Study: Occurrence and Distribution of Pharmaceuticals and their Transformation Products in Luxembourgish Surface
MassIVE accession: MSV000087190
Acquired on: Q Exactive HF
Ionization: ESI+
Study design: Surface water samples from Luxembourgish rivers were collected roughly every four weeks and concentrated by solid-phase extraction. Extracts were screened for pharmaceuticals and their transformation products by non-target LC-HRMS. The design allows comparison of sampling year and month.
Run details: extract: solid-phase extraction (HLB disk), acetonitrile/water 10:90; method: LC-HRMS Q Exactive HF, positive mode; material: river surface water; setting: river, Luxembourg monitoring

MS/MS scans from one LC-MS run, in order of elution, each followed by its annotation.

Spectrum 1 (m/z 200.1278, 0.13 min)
vs, over 50% at m/z 89.060 [C4H9O2+], 121.065 [C8H9O+ loss of C2H9NO2], 186.024, 200.128 [C10H18NO3+ precursor].
s, 15 to 50% at m/z 74.097, 75.100, 155.016, 165.091 [C10H13O2+ loss of H2O + NH3], 183.102 [C10H15O3+ loss of NH3].
m, 4 to 15% at m/z 54.980, 95.049 [C6H7O+], 101.079, 120.913, 144.998, 151.100, 153.967, 172.097 [C8H14NO3+ loss of C2H4], 182.028.
Ion formula C10H18NO3+; adduct and structure open. Class: Phenol ethers.

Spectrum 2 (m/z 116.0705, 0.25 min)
vs, over 50% at m/z 56.050 [C3H6N+ loss of C2H4O2], 84.044 [C4H6NO+ loss of CH4O], 88.076 [C4H10NO+ loss of CO], 116.071 [C5H10NO2+ precursor].
s, 15 to 50% at m/z 70.065 [C4H8N+ loss of CH2O2], 71.049 [C4H7O+ loss of CH3NO], 74.096.
m, 4 to 15% at m/z 72.081 [C4H10N+ loss of CO2], 74.060 [C3H8NO+ loss of C2H2O], 99.044 [C5H7O2+ loss of NH3].
w, up to 4% at m/z 60.044, 70.073, 71.085, 83.087, 89.108, 98.060.
Ion formula C5H10NO2+; adduct and structure open.

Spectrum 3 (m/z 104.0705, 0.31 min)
vs, over 50% at m/z 56.050 [C3H6N+ loss of CH4O2].
s, 15 to 50% at m/z 58.065 [C3H8N+ loss of CH2O2], 104.071 [C4H10NO2+ precursor].
m, 4 to 15% at m/z 57.034 [C3H5O+ loss of CH5NO], 74.060 [C3H8NO+ loss of CH2O], 86.060 [C4H8NO+ loss of H2O].
w, up to 4% at m/z 57.057, 72.044, 76.076, 87.068.
Ion formula C4H10NO2+; adduct and structure open.

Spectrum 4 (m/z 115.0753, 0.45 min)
vs, over 50% at m/z 69.070 [C5H9+ loss of CH2O2].
s, 15 to 50% at m/z 55.018 [C3H3O+ loss of C3H8O], 73.065 [C4H9O+ loss of C2H2O], 80.058, 87.044 [C4H7O2+ loss of C2H4], 87.092, 97.065 [C6H9O+ loss of H2O], 97.084.
m, 4 to 15% at m/z 55.054 [C4H7+ loss of C2H4O2], 70.073, 71.049 [C4H7O+ loss of C2H4O], 72.044, 73.985, 83.049 [C5H7O+ loss of CH4O], 89.070, 98.068.
C6H11O2+; most likely C6H10O2 as [M+H]+. No structure assigned.
Chance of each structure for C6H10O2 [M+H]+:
  Caprolactone, O=C1CCCCCO1 0.26
  3-hexenoic acid, CCC=CCC(=O)O 0.09
  5-Hexanolide, CC1CCCC(=O)O1 0.04
  4-Methyl-2-pentenoic acid, CC(C)C=CC(=O)O 0.04
  not listed 0.57

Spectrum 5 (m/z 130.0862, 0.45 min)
vs, over 50% at m/z 130.086 [C6H12NO2+ precursor].
m, 4 to 15% at m/z 57.070 [C4H9+ loss of C2H3NO2], 70.065 [C4H8N+ loss of C2H4O2], 84.044 [C4H6NO+ loss of C2H6O], 88.076 [C4H10NO+ loss of C2H2O], 98.060 [C5H8NO+ loss of CH4O], 102.091 [C5H12NO+ loss of CO], 112.076 [C6H10NO+ loss of H2O].
w, up to 4% at m/z 56.050 [C3H6N+ loss of C3H6O2], 58.065 [C3H8N+ loss of C3H4O2], 59.934, 63.044 [C2H7O2+ loss of C4H5N], 71.049 [C4H7O+ loss of C2H5NO], 74.096 [C4H12N+ loss of C2O2], 86.060 [C4H8NO+ loss of C2H4O], 92.093, 111.972.
Ion formula C6H12NO2+; adduct and structure open.

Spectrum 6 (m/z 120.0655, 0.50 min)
vs, over 50% at m/z 60.045 [C2H6NO+ loss of C2H4O2], 72.044 [C3H6NO+ loss of CH4O2].
s, 15 to 50% at m/z 56.050 [C3H6N+ loss of CH2O2 + H2O], 84.044 [C4H6NO+ loss of 2 H2O], 102.055 [C4H8NO2+ loss of H2O], 120.065 [C4H10NO3+ precursor].
m, 4 to 15% at m/z 58.029 [C2H4NO+ loss of C2H6O2], 61.029 [C2H5O2+ loss of C2H5NO], 74.060 [C3H8NO+ loss of CH2O2], 90.055 [C3H8NO2+ loss of CH2O], 92.050, 92.058.
w, up to 4% at m/z 65.039, 85.028 [C4H5O2+ loss of H2O + NH3].
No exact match. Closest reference: Glucosamine, NC1C(O)OC(CO)C(O)C1O ([M+H-H2O]+ 162.0761), shifted by -42.0106 (-C2H2O). Ion formula C4H10NO3+. Treat the relationship as a lead only.

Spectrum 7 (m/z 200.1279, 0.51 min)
vs, over 50% at m/z 89.060 [C4H9O2+], 121.065 [C8H9O+ loss of C2H9NO2], 186.024, 200.128 [C10H18NO3+ precursor].
s, 15 to 50% at m/z 74.096, 75.100, 95.049 [C6H7O+], 100.076, 114.055, 144.997, 154.086 [C8H12NO2+ loss of C2H6O], 172.097 [C8H14NO3+ loss of C2H4], 183.101 [C10H15O3+ loss of NH3].
m, 4 to 15% at m/z 84.044, 98.060, 136.076, 165.091 [C10H13O2+ loss of H2O + NH3], 182.028.
Ion formula C10H18NO3+; adduct and structure open. Class: Phenol ethers.

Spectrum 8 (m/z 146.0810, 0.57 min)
vs, over 50% at m/z 146.081 [C6H12NO3+ precursor].
s, 15 to 50% at m/z 128.071 [C6H10NO2+ loss of H2O].
m, 4 to 15% at m/z 57.034 [C3H5O+ loss of C3H7NO2], 72.044 [C3H6NO+ loss of C3H6O2], 82.065 [C5H8N+ loss of CH2O2 + H2O], 98.060 [C5H8NO+ loss of CH4O2], 100.076 [C5H10NO+ loss of CH2O2], 118.065.
w, up to 4% at m/z 56.050 [C3H6N+ loss of C3H6O3], 68.049 [C4H6N+ loss of C2H6O3], 72.081 [C4H10N+ loss of C2H2O3], 84.916, 86.060 [C4H8NO+ loss of C2H4O2], 131.043.
Ion formula C6H12NO3+; adduct and structure open.

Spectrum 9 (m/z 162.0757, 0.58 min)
vs, over 50% at m/z 134.081 [C5H12NO3+ loss of CO], 144.066 [C6H10NO3+ loss of H2O], 162.076 [C6H12NO4+ precursor].
s, 15 to 50% at m/z 114.055 [C5H8NO2+ loss of CH4O2], 116.070 [C5H10NO2+ loss of CH2O2], 134.068.
m, 4 to 15% at m/z 57.034 [C3H5O+], 86.060 [C4H8NO+ loss of C2H4O3], 88.039 [C3H6NO2+ loss of C3H6O2], 98.060 [C5H8NO+ loss of CH2O2 + H2O], 103.939, 104.070 [C4H10NO2+ loss of C2H2O2], 118.954, 119.951, 121.950, 132.065 [C5H10NO3+ loss of CH2O], 133.065, 134.104.
C6H12NO4+; most likely C6H11NO4 as [M+H]+. No structure assigned.

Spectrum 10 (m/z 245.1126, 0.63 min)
vs, over 50% at m/z 215.102 [C9H15N2O4+ loss of CH2O], 245.113 [C10H17N2O5+ precursor].
s, 15 to 50% at m/z 114.055 [C5H8NO2+], 115.039 [C5H7O3+], 197.092 [C9H13N2O3+ loss of CH4O2], 200.092 [C9H14NO4+ loss of CH3NO].
m, 4 to 15% at m/z 57.070 [C4H9+], 132.066 [C5H10NO3+], 227.105.
w, up to 4% at m/z 81.070, 86.060, 87.044 [C4H7O2+], 111.055, 154.086 [C8H12NO2+ loss of C2H5NO3], 172.097, 199.112, 203.142, 227.143.
Formula only (level 4): C10H16N2O5, [M+H]+.

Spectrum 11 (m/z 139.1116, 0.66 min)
vs, over 50% at m/z 139.112 [C9H15O+ precursor].
s, 15 to 50% at m/z 69.033 [C4H5O+ loss of C5H10], 83.049 [C5H7O+ loss of C4H8], 93.070 [C7H9+ loss of C2H6O], 95.085 [C7H11+ loss of C2H4O], 97.065 [C6H9O+ loss of C3H6], 121.101 [C9H13+ loss of H2O].
m, 4 to 15% at m/z 64.882, 69.070 [C5H9+ loss of C4H6O], 79.054 [C6H7+ loss of C3H8O], 81.070 [C6H9+ loss of C3H6O], 95.049 [C6H7O+ loss of C3H8], 111.044, 111.055, 111.080 [C7H11O+ loss of C2H4], 121.028, 121.065, 125.071.
Ion formula C9H15O+; adduct and structure open.

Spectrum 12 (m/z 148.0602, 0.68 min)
vs, over 50% at m/z 148.060 [C5H10NO4+ precursor].
s, 15 to 50% at m/z 56.050 [C3H6N+ loss of C2H4O4].
m, 4 to 15% at m/z 57.034 [C3H5O+ loss of C2H5NO3], 58.065 [C3H8N+ loss of C2H2O4], 82.029 [C4H4NO+ loss of CH6O3], 86.060 [C4H8NO+ loss of CH2O3], 104.070 [C4H10NO2+ loss of CO2], 130.050 [C5H8NO3+ loss of H2O], 130.065.
w, up to 4% at m/z 58.029 [C2H4NO+ loss of C3H6O3], 68.050 [C4H6N+ loss of CH4O4], 74.060 [C3H8NO+ loss of C2H2O3], 101.040, 131.979.
C5H10NO4+; most likely C5H9NO4 as [M+H]+. No structure assigned.
Chance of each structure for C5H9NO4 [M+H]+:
  4,4-bis(hydroxymethyl)-1,3-oxazolidin-2-one, O=C1NC(CO)(CO)CO1 0.05
  5-[(1R)-1,2-dihydroxyethyl]-1,3-oxazolidin-2-one, O=C1NCC(C(O)CO)O1 0.04
  4,5-bis(hydroxymethyl)-1,3-oxazolidin-2-one, O=C1NC(CO)C(CO)O1 0.04
  5,5-bis(hydroxymethyl)-1,3-oxazolidin-2-one, O=C1NCC(CO)(CO)O1 0.03
  not listed 0.84

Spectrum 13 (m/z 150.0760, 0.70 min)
vs, over 50% at m/z 132.066 [C5H10NO3+ loss of H2O].
s, 15 to 50% at m/z 86.060 [C4H8NO+ loss of CH2O2 + H2O], 104.071 [C4H10NO2+ loss of CH2O2], 122.081 [C4H12NO3+ loss of CO], 150.076 [C5H12NO4+ precursor].
m, 4 to 15% at m/z 56.050 [C3H6N+ loss of C2H6O4], 57.034 [C3H5O+ loss of C2H7NO3].
w, up to 4% at m/z 84.044, 114.055.
C5H12NO4+; most likely C5H11NO4 as [M+H]+. No structure assigned.
Chance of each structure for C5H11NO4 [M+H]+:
  N-[1,3-dihydroxy-2-(hydroxymethyl)propan-2-yl]formamide, O=CNC(CO)(CO)CO 0.24
  N-(2,3,4-trihydroxybutyl)formamide, O=CNCC(O)C(O)CO 0.06
  not listed 0.70

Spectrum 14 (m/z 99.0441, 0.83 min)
vs, over 50% at m/z 71.049 [C4H7O+ loss of CO], 99.044 [C5H7O2+ precursor].
s, 15 to 50% at m/z 57.034 [C3H5O+ loss of C2H2O], 81.070.
m, 4 to 15% at m/z 53.039 [C4H5+ loss of CH2O2], 55.054 [C4H7+ loss of CO2], 58.065, 79.054, 81.034 [C5H5O+ loss of H2O].
w, up to 4% at m/z 56.050, 56.971, 62.094, 65.986, 81.045.
Ion formula C5H7O2+; adduct and structure open.
Chance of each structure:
  Levulinic acid, CC(=O)CCC(=O)O as [M+H-H2O]+ 0.30
  2-methylbut-2-enedial, CC(C=O)=CC=O as [M+H]+ 0.05
  alpha-Angelica lactone, CC1=CCC(=O)O1 as [M+H]+ 0.03
  not listed 0.62

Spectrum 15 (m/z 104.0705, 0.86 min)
vs, over 50% at m/z 56.050 [C3H6N+ loss of CH4O2].
s, 15 to 50% at m/z 58.065 [C3H8N+ loss of CH2O2], 104.071 [C4H10NO2+ precursor].
m, 4 to 15% at m/z 57.034 [C3H5O+ loss of CH5NO], 74.060 [C3H8NO+ loss of CH2O], 86.060 [C4H8NO+ loss of H2O], 87.068.
w, up to 4% at m/z 76.076.
Ion formula C4H10NO2+; adduct and structure open.

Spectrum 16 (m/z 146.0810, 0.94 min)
vs, over 50% at m/z 146.081 [C6H12NO3+ precursor].
m, 4 to 15% at m/z 57.034 [C3H5O+ loss of C3H7NO2], 72.044 [C3H6NO+ loss of C3H6O2], 82.065 [C5H8N+ loss of CH2O2 + H2O], 98.060 [C5H8NO+ loss of CH4O2], 100.076 [C5H10NO+ loss of CH2O2], 128.070 [C6H10NO2+ loss of H2O].
w, up to 4% at m/z 56.050 [C3H6N+ loss of C3H6O3], 67.942, 83.050 [C5H7O+ loss of CH5NO2], 86.060 [C4H8NO+ loss of C2H4O2], 118.065.
Ion formula C6H12NO3+; adduct and structure open.

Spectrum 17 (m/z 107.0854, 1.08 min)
vs, over 50% at m/z 91.054 [C7H7+ loss of CH4], 107.085 [C8H11+ precursor].
s, 15 to 50% at m/z 79.054 [C6H7+ loss of C2H4], 105.070.
m, 4 to 15% at m/z 80.049, 95.049, 104.948.
w, up to 4% at m/z 55.979, 65.039 [C5H5+ loss of C3H6], 66.941, 78.107, 92.062.
Ion formula C8H11+; adduct and structure open.
Chance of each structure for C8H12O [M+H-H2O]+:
  2,5-dimethylcyclohexa-2,4-dien-1-ol, CC1=CC=C(C)C(O)C1 0.07
  1,5-dimethylcyclohexa-2,4-dien-1-ol, CC1=CC=CC(C)(O)C1 0.06
  1,4-dimethylcyclohexa-2,4-dien-1-ol, CC1=CCC(C)(O)C=C1 0.05
  not listed 0.82

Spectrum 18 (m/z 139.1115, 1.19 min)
vs, over 50% at m/z 139.112 [C9H15O+ precursor].
s, 15 to 50% at m/z 93.070 [C7H9+ loss of C2H6O], 95.085 [C7H11+ loss of C2H4O], 97.065 [C6H9O+ loss of C3H6], 121.101 [C9H13+ loss of H2O].
m, 4 to 15% at m/z 55.018 [C3H3O+ loss of C6H12], 69.034 [C4H5O+ loss of C5H10], 69.070 [C5H9+ loss of C4H6O], 79.054 [C6H7+ loss of C3H8O], 81.070 [C6H9+ loss of C3H6O], 83.049 [C5H7O+ loss of C4H8], 86.930, 108.082, 111.081 [C7H11O+ loss of C2H4], 121.029, 121.065, 125.071, 135.021.
Ion formula C9H15O+; adduct and structure open.

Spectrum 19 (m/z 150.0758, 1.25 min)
vs, over 50% at m/z 104.071 [C4H10NO2+ loss of CH2O2], 132.065 [C5H10NO3+ loss of H2O].
s, 15 to 50% at m/z 56.050 [C3H6N+ loss of C2H6O4], 86.060 [C4H8NO+ loss of CH2O2 + H2O], 122.081 [C4H12NO3+ loss of CO], 150.076 [C5H12NO4+ precursor].
m, 4 to 15% at m/z 55.935, 57.034 [C3H5O+ loss of C2H7NO3], 72.937, 90.948, 105.935, 122.068, 123.945, 135.956.
w, up to 4% at m/z 68.050, 71.929, 108.958, 117.946.
C5H12NO4+; most likely C5H11NO4 as [M+H]+. No structure assigned.
Chance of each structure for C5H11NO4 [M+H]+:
  N-[1,3-dihydroxy-2-(hydroxymethyl)propan-2-yl]formamide, O=CNC(CO)(CO)CO 0.24
  N-(2,3,4-trihydroxybutyl)formamide, O=CNCC(O)C(O)CO 0.06
  not listed 0.70

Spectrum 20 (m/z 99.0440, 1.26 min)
vs, over 50% at m/z 71.049 [C4H7O+ loss of CO], 99.044 [C5H7O2+ precursor].
s, 15 to 50% at m/z 57.034 [C3H5O+ loss of C2H2O], 81.070.
m, 4 to 15% at m/z 58.065, 79.054, 81.033 [C5H5O+ loss of H2O].
w, up to 4% at m/z 53.039, 55.054, 57.892, 71.997, 81.045, 81.966, 87.991.
Ion formula C5H7O2+; adduct and structure open.
Chance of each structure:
  Levulinic acid, CC(=O)CCC(=O)O as [M+H-H2O]+ 0.30
  2-methylbut-2-enedial, CC(C=O)=CC=O as [M+H]+ 0.05
  alpha-Angelica lactone, CC1=CCC(=O)O1 as [M+H]+ 0.03
  not listed 0.62

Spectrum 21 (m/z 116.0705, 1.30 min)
vs, over 50% at m/z 84.044 [C4H6NO+ loss of CH4O], 88.076 [C4H10NO+ loss of CO], 116.071 [C5H10NO2+ precursor].
s, 15 to 50% at m/z 56.050 [C3H6N+ loss of C2H4O2], 70.065 [C4H8N+ loss of CH2O2], 71.049 [C4H7O+ loss of CH3NO], 74.096.
m, 4 to 15% at m/z 71.086, 72.081 [C4H10N+ loss of CO2], 74.060 [C3H8NO+ loss of C2H2O], 98.060 [C5H8NO+ loss of H2O], 99.044 [C5H7O2+ loss of NH3].
w, up to 4% at m/z 60.045, 68.049, 69.070, 70.073, 74.023, 106.877.
Ion formula C5H10NO2+; adduct and structure open.

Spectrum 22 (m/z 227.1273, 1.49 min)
vs, over 50% at m/z 121.065 [C8H9O+].
s, 15 to 50% at m/z 89.060 [C4H9O2+], 93.070 [C7H9+].
m, 4 to 15% at m/z 81.070 [C6H9+], 91.054 [C7H7+], 95.049 [C6H7O+], 95.086 [C7H11+], 109.101 [C8H13+], 165.091 [C10H13O2+ loss of C2H6O2], 227.126 [C12H19O4+ precursor].
w, up to 4% at m/z 69.070, 83.085, 97.101, 121.101, 133.086, 194.941, 209.118, 212.951.
Ion formula probably C12H19O4+.

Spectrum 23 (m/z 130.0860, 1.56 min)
vs, over 50% at m/z 130.086 [C6H12NO2+ precursor].
m, 4 to 15% at m/z 56.050 [C3H6N+ loss of C3H6O2], 71.049 [C4H7O+ loss of C2H5NO], 84.045 [C4H6NO+ loss of C2H6O], 88.076 [C4H10NO+ loss of C2H2O], 98.060 [C5H8NO+ loss of CH4O], 102.091 [C5H12NO+ loss of CO], 112.076 [C6H10NO+ loss of H2O].
w, up to 4% at m/z 56.989, 57.070 [C4H9+ loss of C2H3NO2], 58.065 [C3H8N+ loss of C3H4O2], 70.065 [C4H8N+ loss of C2H4O2], 74.060 [C3H8NO+ loss of C3H4O], 85.065 [C5H9O+ loss of CH3NO], 88.110, 89.021.
Ion formula C6H12NO2+; adduct and structure open.

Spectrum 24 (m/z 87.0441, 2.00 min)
vs, over 50% at m/z 87.044 [C4H7O2+ precursor].
w, up to 4% at m/z 53.002 [C3HO+ loss of CH6O], 59.049 [C3H7O+ loss of CO], 69.033 [C4H5O+ loss of H2O], 69.070, 76.996, 85.088.
C4H7O2+; most likely C4H6O2 as [M+H]+. No structure assigned.
Chance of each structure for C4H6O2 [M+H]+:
  gamma-Butyrolactone, O=C1CCCO1 0.06
  Cyclopropane carboxylic acid, O=C(O)C1CC1 0.03
  CC(=O)C(C)=O 0.03
  not listed 0.88

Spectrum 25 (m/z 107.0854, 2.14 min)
vs, over 50% at m/z 91.054 [C7H7+ loss of CH4], 107.086 [C8H11+ precursor].
s, 15 to 50% at m/z 79.054 [C6H7+ loss of C2H4], 105.070.
m, 4 to 15% at m/z 80.049, 95.049, 104.948.
w, up to 4% at m/z 67.054 [C5H7+ loss of C3H4], 72.953, 76.083.
Ion formula C8H11+; adduct and structure open.
Chance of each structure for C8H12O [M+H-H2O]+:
  2,5-dimethylcyclohexa-2,4-dien-1-ol, CC1=CC=C(C)C(O)C1 0.07
  1,5-dimethylcyclohexa-2,4-dien-1-ol, CC1=CC=CC(C)(O)C1 0.06
  1,4-dimethylcyclohexa-2,4-dien-1-ol, CC1=CCC(C)(O)C=C1 0.05
  not listed 0.82

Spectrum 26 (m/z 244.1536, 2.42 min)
vs, over 50% at m/z 121.065 [C8H9O+], 165.091 [C10H13O2+ loss of C2H9NO2].
s, 15 to 50% at m/z 89.060 [C4H9O2+], 133.086 [C6H13O3+].
m, 4 to 15% at m/z 54.992, 73.958, 89.099, 139.075 [C8H11O2+], 161.030, 227.128 [C12H19O4+ loss of NH3], 229.927.
Ion formula C12H22NO4+; adduct and structure open.

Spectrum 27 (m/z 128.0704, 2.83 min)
vs, over 50% at m/z 128.071 [C6H10NO2+ precursor].
s, 15 to 50% at m/z 100.076 [C5H10NO+ loss of CO].
m, 4 to 15% at m/z 69.034 [C4H5O+ loss of C2H5NO], 71.049 [C4H7O+ loss of C2H3NO], 82.065 [C5H8N+ loss of CH2O2], 110.060 [C6H8NO+ loss of H2O].
w, up to 4% at m/z 53.062, 60.045, 70.054, 72.044 [C3H6NO+ loss of C3H4O], 83.085, 86.096, 88.019.
C6H10NO2+; most likely C6H9NO2 as [M+H]+. No structure assigned.

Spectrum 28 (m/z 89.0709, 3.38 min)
vs, over 50% at m/z 72.044 [C3H6NO+ loss of NH3].
s, 15 to 50% at m/z 89.071 [C3H9N2O+ precursor].
w, up to 4% at m/z 71.069.
C3H9N2O+; most likely C3H8N2O as [M+H]+. No structure assigned.
Chance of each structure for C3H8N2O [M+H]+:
  1,1-Dimethylurea, CN(C)C(N)=O 0.10
  beta-alaninamide, NCCC(N)=O 0.10
  Propionohydrazide, CCC(=O)NN 0.04
  not listed 0.76

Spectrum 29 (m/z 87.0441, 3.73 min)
vs, over 50% at m/z 87.044 [C4H7O2+ precursor].
w, up to 4% at m/z 55.054, 59.049 [C3H7O+ loss of CO], 69.033 [C4H5O+ loss of H2O], 70.037.
C4H7O2+; most likely C4H6O2 as [M+H]+. No structure assigned.
Chance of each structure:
  Vinyl acetate, C=COC(C)=O as [M+H]+ 0.30
  1,4-Butynediol, OCC#CCO as [M+H]+ 0.09
  3-hydroxybutyric acid, CC(O)CC(=O)O as [M+H-H2O]+ 0.08
  3,3-dimethyloxiran-2-one, CC1(C)OC1=O as [M+H]+ 0.04
  not listed 0.49
